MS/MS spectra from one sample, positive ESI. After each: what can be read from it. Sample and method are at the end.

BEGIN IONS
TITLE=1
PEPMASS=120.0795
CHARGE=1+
42.0327 57 C2H4N+ loss of C6H6
77.0379 416 C6H5+ loss of C2H5N
91.0544 210 C7H7+ loss of CH3N
93.0691 58 C7H9+ loss of HCN
103.0543 999 C8H7+ loss of NH3
120.0802 194 C8H10N+ (precursor)
END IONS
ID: Composition C8H10N+; not identified further. Eluted at 1.6 min.

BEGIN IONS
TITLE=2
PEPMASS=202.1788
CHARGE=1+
43.0534 21 C3H7+ loss of C8H17NO2
44.0491 173 C2H6N+ loss of C9H18O2
55.0540 23 C4H7+ loss of C7H17NO2
57.0699 44 C4H9+ loss of C7H15NO2
90.0549 139 C3H8NO2+ loss of C8H16
100.9976 27
126.1266 173 C8H16N+ loss of C3H8O2
142.1589 415 C9H20N+ loss of C2H4O2
144.1388 81 C8H18NO+ loss of C3H6O
202.1799 999 C11H24NO2+ (precursor)
END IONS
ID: Likely formula C11H23NO2 ([M+H]+, ion C11H24NO2+). Class: Carboxylic acids and derivatives. Eluted at 3.5 min.
Structure candidates for C11H23NO2 [M+H]+, most likely first: 3-(octylamino)propanoic acid, CCCCCCCCNCCC(=O)O (19%); methyl 2-(octylamino)acetate, CCCCCCCCNCC(=O)OC (7%); something else (74%)

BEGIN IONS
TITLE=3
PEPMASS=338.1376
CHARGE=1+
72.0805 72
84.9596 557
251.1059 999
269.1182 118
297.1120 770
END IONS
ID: Unassigned. Eluted at 2.8 min.

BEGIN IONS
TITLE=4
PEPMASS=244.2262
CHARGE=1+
57.0697 74 C4H9+ loss of C10H21NO2
58.0641 49 C3H8N+ loss of C11H22O2
59.0500 50 C3H7O+ loss of C11H23NO
70.0645 45 C4H8N+ loss of C10H22O2
84.0799 44 C5H10N+ loss of C9H20O2
98.0952 54 C6H12N+ loss of C8H18O2
112.1111 65 C7H14N+ loss of C7H16O2
121.1003 45 C9H13+ loss of C5H17NO2
126.1274 56 C8H16N+ loss of C6H14O2
143.9983 62
150.0254 64
154.1584 236 C10H20N+ loss of C4H10O2
168.1778 40
169.1822 152
186.1857 712 C11H24NO+ loss of C3H6O
226.2171 581 C14H28NO+ loss of H2O
244.2271 999 C14H30NO2+ (precursor)
END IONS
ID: Likely formula C14H29NO2 ([M+H]+, ion C14H30NO2+). Eluted at 4.2 min.

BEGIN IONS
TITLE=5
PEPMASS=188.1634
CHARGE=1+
44.0498 28 C2H6N+ loss of C8H16O2
57.0673 47
71.0849 101 C5H11+ loss of C5H11NO2
76.0393 258 C2H6NO2+ loss of C8H16
76.9671 15
95.9740 13
96.9605 36
120.0225 53
128.1447 95
130.1590 108 C8H20N+ loss of C2H2O2
144.9288 15
146.9957 56
188.1645 999 C10H22NO2+ (precursor)
END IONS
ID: Likely formula C10H21NO2 ([M+H]+, ion C10H22NO2+). Eluted at 4.0 min.
Structure candidates for C10H21NO2 [M+H]+, most likely first: 2-(octan-2-ylamino)acetic acid, CCCCCCC(C)NCC(=O)O (34%); something else (66%)

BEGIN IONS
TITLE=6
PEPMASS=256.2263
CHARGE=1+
42.0323 43
43.0536 234 C3H7+
55.0541 400 C4H7+
57.0699 232 C4H9+ loss of C11H21NO2
69.0699 64 C5H9+ loss of C10H21NO2
70.0653 169 C4H8N+ loss of C11H22O2
71.0854 104 C5H11+ loss of C10H19NO2
83.0493 48 C5H7O+ loss of C10H23NO
84.0807 213 C5H10N+ loss of C10H20O2
98.0606 951 C5H8NO+ loss of C10H22O
99.0436 142 C5H7O2+ loss of C10H23N
112.0752 999 C6H10NO+ loss of C9H20O
182.1909 849 C12H24N+ loss of C3H6O2
210.1840 210 C13H24NO+ loss of C2H6O
256.2273 161 C15H30NO2+ (precursor)
END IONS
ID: Likely formula C15H29NO2 ([M+H]+, ion C15H30NO2+). Class: Fatty Acyls. Eluted at 4.1 min.

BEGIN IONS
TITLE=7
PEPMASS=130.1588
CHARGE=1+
41.0384 109 C3H5+ loss of C5H15N
43.0536 553 C3H7+ loss of C5H13N
57.0698 999 C4H9+ loss of C4H11N
71.0853 523 C5H11+ loss of C3H9N
130.1593 384 C8H20N+ (precursor)
END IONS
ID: Composition C8H20N+; not identified further. Class: Organonitrogen compounds. Eluted at 3.2 min.

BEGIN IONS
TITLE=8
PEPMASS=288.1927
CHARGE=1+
43.0533 122 C3H7+
44.0569 29
57.0697 336 C4H9+
58.0733 275
71.0853 313 C5H11+
72.0892 98
83.0839 33
85.1003 86 C6H13+
87.1078 38
160.0405 23
189.0801 44
204.1734 25
273.1696 502 C15H24NNaO2+•
288.1937 999 C16H27NNaO2+ (precursor)
END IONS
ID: Composition C16H27NNaO2+; not identified further. This ion alone may not settle the call. Eluted at 5.2 min.

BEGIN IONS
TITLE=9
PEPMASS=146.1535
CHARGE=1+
41.0383 54 C3H5+ loss of C5H15NO
43.0537 401 C3H7+ loss of C5H13NO
57.0700 999 C4H9+ loss of C4H11NO
71.0856 553 C5H11+ loss of C3H9NO
146.1544 369 C8H20NO+ (precursor)
END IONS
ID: Composition C8H20NO+; not identified further. Class: Organonitrogen compounds. Eluted at 3.3 min.

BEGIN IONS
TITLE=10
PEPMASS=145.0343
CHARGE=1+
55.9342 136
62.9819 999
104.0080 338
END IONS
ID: Not annotated. Eluted at 3.4 min.

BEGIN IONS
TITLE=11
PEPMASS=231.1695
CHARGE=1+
72.0807 999 C4H10N+ loss of C7H13NO3
86.0958 116 C5H12N+ loss of C6H11NO3
132.1029 87
231.1706 118 C11H23N2O3+ (precursor)
END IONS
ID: Likely formula C11H22N2O3 ([M+H]+, ion C11H23N2O3+). Class: Carboxylic acids and derivatives. Eluted at 1.9 min.
Structure candidates for C11H22N2O3 [M+H]+, most likely first: Valylleucine, CC(C)CC(NC(=O)C(N)C(C)C)C(=O)O (8%); ValylIsoleucine, CCC(C)C(NC(=O)C(N)C(C)C)C(=O)O (5%); something else (87%)

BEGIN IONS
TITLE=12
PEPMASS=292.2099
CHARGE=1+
43.0171 99 C2H3O+
44.0484 175 C2H6N+
57.0698 64 C4H9+
97.0265 72
112.0743 53
128.1447 63
130.1596 46 C8H20N+ loss of C6H10O5
142.1590 83 C9H20N+ loss of C5H10O5
144.0646 129 C6H10NO3+ loss of C8H20O2
145.0494 86 C6H9O4+ loss of C8H21NO
167.0385 58
172.1666 65
176.0441 63
176.0900 65
214.1759 62
246.8781 82
256.1905 217 C14H26NO3+ loss of 2 H2O
274.2013 999 C14H28NO4+ loss of H2O
END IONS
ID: Likely formula C14H29NO5 ([M+H]+, ion C14H30NO5+). Eluted at 3.0 min.

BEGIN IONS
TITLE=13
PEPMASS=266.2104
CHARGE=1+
41.0386 199 C3H5+
43.0536 999 C3H7+
55.0541 52 C4H7+
57.0699 296 C4H9+
67.0542 88 C5H7+ loss of C11H21NO2
71.0860 82 C5H11+ loss of C11H17NO2
79.0545 104 C6H7+ loss of C10H21NO2
80.0479 47
81.0698 298 C6H9+ loss of C10H19NO2
82.0647 102 C5H8N+ loss of C11H20O2
83.0501 55 C5H7O+ loss of C11H21NO
83.0721 45
83.0847 52 C6H11+ loss of C10H17NO2
84.0800 98 C5H10N+ loss of C11H18O2
93.0576 87
98.0607 67 C5H8NO+ loss of C11H20O
108.0801 610 C7H10N+ loss of C9H18O2
109.0650 243 C7H9O+ loss of C9H19NO
110.0599 193 C6H8NO+ loss of C10H20O
111.0676 171
112.0751 162 C6H10NO+ loss of C10H18O
122.0949 48
124.0748 118 C7H10NO+ loss of C9H18O
126.0912 355 C7H12NO+ loss of C9H16O
139.0632 194 C7H9NO2+•
153.0786 47
154.0837 77
162.0902 60
END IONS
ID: Likely formula C16H27NO2 ([M+H]+, ion C16H28NO2+). Eluted at 5.2 min.

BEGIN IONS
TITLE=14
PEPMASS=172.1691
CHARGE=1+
41.0384 842 C3H5+ loss of C7H17NO
43.0173 823 C2H3O+ loss of C8H19N
43.0537 999 C3H7+ loss of C7H15NO
57.0698 172 C4H9+ loss of C6H13NO
60.0445 262 C2H6NO+ loss of C8H16
END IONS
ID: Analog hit: N-Octyl-2-pyrrolidone | CCCCCCCCN1CCCC1=O | [M+H]+ | delta -26.0157 | -C2H2. So [M+H]+ of C10H21NO. Likely change: C2H2 fewer. Treat the relationship as a lead only. Eluted at 4.3 min.

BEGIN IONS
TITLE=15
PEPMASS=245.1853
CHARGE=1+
41.0380 407 C3H5+
43.0542 55 C3H7+
44.0489 461 C2H6N+
58.0639 58 C3H8N+ loss of C9H17NO3
69.0699 999 C5H9+ loss of C7H16N2O3
86.0958 979 C5H12N+ loss of C7H13NO3
END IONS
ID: Likely formula C12H24N2O3 ([M+H]+, ion C12H25N2O3+). Class: Carboxylic acids and derivatives. Eluted at 2.1 min.

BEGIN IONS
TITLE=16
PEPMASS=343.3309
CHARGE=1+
41.0383 68 C3H5+
43.0172 104 C2H3O+
43.0536 404 C3H7+
57.0698 444 C4H9+
60.0444 999 C2H6NO+
71.0853 145 C5H11+
172.1690 558 C10H22NO+ loss of C10H21NO
END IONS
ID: Composition C20H43N2O2+; not identified further. Eluted at 4.3 min.

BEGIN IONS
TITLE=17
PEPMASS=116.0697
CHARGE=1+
41.0371 51
43.0536 187 C3H7+ loss of C2H3NO2
53.0392 50 C4H5+ loss of CH5NO2
68.0489 123 C4H6N+ loss of CH4O2
70.0647 999 C4H8N+ pyrrolinium (proline/pyrrolidine immonium)
END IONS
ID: [M+H]+, C5H9NO2, O=C(O)C1CCCN1, Proline [level 2] Isomers are not excluded. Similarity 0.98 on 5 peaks. Eluted at 1.1 min.

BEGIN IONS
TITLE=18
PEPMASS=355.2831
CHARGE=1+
43.0533 476 C3H7+
55.0539 243 C4H7+
57.0697 395 C4H9+
67.0540 94 C5H7+
69.0696 731 C5H9+
71.0485 163 C4H7O+
71.0863 594 C5H11+
81.0702 377 C6H9+
83.0467 140
83.0850 391 C6H11+
85.1004 880 C6H13+
95.0854 487 C7H11+
97.1011 317 C7H13+
101.0952 159 C6H13O+
102.0989 235
111.1180 146
113.0954 999 C7H13O+
133.1018 568 C10H13+
135.1148 202
139.1090 151
141.1292 185
147.1169 404 C11H15+
151.1094 135
161.1310 137
163.1467 202
165.1257 145
181.1563 125
355.2841 413 C21H39O4+ (precursor)
END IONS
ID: Likely formula C21H38O4 ([M+H]+, ion C21H39O4+). Eluted at 5.5 min.

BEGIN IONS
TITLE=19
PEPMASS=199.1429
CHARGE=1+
55.0541 73 C4H7+ loss of C6H12N2O2
72.0807 776 C4H10N+ loss of C6H9NO2
100.0748 43 C5H10NO+ loss of C5H9NO
126.1275 336 C8H16N+ loss of C2H3NO2
154.1221 128 C9H16NO+ loss of CH3NO
171.1493 422 C9H19N2O+ loss of CO
199.1440 999 C10H19N2O2+ (precursor)
END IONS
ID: Composition C10H19N2O2+; not identified further. Class: Carboxylic acids and derivatives. Eluted at 2.4 min.

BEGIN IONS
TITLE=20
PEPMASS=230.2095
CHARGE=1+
43.0534 191 C3H7+ loss of C10H21NO2
57.0698 999 C4H9+ loss of C9H19NO2
69.0699 49 C5H9+ loss of C8H19NO2
71.0849 508 C5H11+ loss of C8H17NO2
156.1408 46
170.1906 191 C11H24N+ loss of C2H4O2
212.2011 841 C13H26NO+ loss of H2O
230.2106 64 C13H28NO2+ (precursor)
END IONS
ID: Likely formula C13H27NO2 ([M+H]+, ion C13H28NO2+). Eluted at 4.5 min.

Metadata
Source: Phaeobacter piscinae
Mass spectrometer: 6540 Q-TOF LC/MS
Study design: Phaeobacter piscinae S26 wild type was compared with a TDA-deficient tdaB deletion mutant grown stagnant in IOCG medium. Metabolomes were sampled at 17 h (exponential) and 72 h (stationary) to see how loss of TDA changes the secondary metabolome.
Time: 17 h
Genome: PRJNA266107
Strain: S26
Dataset: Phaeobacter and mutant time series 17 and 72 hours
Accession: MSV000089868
